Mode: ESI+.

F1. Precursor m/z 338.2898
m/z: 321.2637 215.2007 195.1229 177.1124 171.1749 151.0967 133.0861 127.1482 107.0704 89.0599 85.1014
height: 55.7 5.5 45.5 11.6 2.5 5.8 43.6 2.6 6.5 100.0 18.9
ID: Ion C17H40NO5+, likely [M+NH4]+ of C17H36O5; structure open. RT 601 s.
Assigned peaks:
- 85.1014 C6H13+
- 107.0704 C4H11O3+
- 151.0967 C6H15O4+
- 195.1229 C8H19O5+
- 321.2637 C17H37O5+
Structure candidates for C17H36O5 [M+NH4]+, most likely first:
- 2-[2-[2-(2-nonoxyethoxy)ethoxy]ethoxy]ethanol, CCCCCCCCCOCCOCCOCCOCCO, p=0.34
- 2-[2-[2-[2-(7-methyloctoxy)ethoxy]ethoxy]ethoxy]ethanol, CC(C)CCCCCCOCCOCCOCCOCCO, p=0.06
- none of these, p=0.60

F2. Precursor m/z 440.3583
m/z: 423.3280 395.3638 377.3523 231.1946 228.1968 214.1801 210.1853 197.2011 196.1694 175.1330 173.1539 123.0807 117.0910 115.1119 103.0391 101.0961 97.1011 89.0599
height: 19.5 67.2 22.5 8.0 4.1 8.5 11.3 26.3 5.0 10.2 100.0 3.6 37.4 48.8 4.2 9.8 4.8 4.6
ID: Ion C22H50NO7+, likely [M+NH4]+ of C22H46O7; structure open. Class: Organooxygen compounds. RT 601 s.
Assigned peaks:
- 89.0599 C4H9O2+
- 97.1011 C7H13+
- 101.0961 C6H13O+
- 103.0391 C4H7O3+
- 115.1119 C7H15O+
- 117.0910 C6H13O2+
- 173.1539 C10H21O2+
- 175.1330 C9H19O3+
- 196.1694 C12H22NO+
- 210.1853 C13H24NO+
- 214.1801 C12H24NO2+
- 228.1968 C13H26NO2+
Structure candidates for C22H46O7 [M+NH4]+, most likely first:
- CCCCOCC(C)OCC(C)OCC(C)OCC(C)OCC(C)OCC(C)O, p=0.08
- CC(C)COC(C)COC(C)COC(C)COC(C)COC(C)COC(C)CO, p=0.03
- none of these, p=0.89

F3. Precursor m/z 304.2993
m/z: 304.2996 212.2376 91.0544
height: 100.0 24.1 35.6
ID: Benzododecinium, CCCCCCCCCCCC[N+](C)(C)Cc1ccccc1 or a close isomer (C21H38N, [M]+). RT 603 s.
Assigned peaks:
- 91.0544 C7H7+
- 212.2376 C14H30N+
- 304.2996 precursor
Structure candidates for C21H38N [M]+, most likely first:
- Benzododecinium, CCCCCCCCCCCC[N+](C)(C)Cc1ccccc1, p=0.97
- none of these, p=0.03

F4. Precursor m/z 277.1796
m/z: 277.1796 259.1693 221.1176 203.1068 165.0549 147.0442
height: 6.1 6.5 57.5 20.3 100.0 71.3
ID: Ion formula C17H25O3+; adduct and structure open. Class: Cinnamic acids and derivatives. RT 603 s.
Assigned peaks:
- 147.0442 C9H7O2+
- 165.0549 C9H9O3+
- 203.1068 C13H15O2+
- 221.1176 C13H17O3+
- 259.1693 C17H23O2+
- 277.1796 precursor

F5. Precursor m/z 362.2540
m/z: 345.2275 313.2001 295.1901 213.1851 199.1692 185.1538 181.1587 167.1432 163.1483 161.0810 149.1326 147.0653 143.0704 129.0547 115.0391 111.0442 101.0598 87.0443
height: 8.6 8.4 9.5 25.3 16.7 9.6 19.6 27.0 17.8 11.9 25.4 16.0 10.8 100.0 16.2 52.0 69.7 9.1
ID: Ion C18H36NO6+, likely [M+NH4]+ of C18H32O6; structure open. RT 604 s.
Assigned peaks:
- 87.0443 C4H7O2+
- 101.0598 C5H9O2+
- 111.0442 C6H7O2+
- 115.0391 C5H7O3+
- 129.0547 C6H9O3+
- 143.0704 C7H11O3+
- 147.0653 C6H11O4+
- 149.1326 C11H17+
- 161.0810 C7H13O4+
- 163.1483 C12H19+
- 167.1432 C11H19O+
- 181.1587 C12H21O+
- 185.1538 C11H21O2+
- 199.1692 C12H23O2+
- 213.1851 C13H25O2+
- 295.1901 C17H27O4+
- 345.2275 C18H33O6+

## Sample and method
Acquired on: Q-Exactive
Sample metadata: run type: blank; method: Q-Exactive LC-MS/MS
Dataset: DOM Scripps Pier - 02162016
Keywords: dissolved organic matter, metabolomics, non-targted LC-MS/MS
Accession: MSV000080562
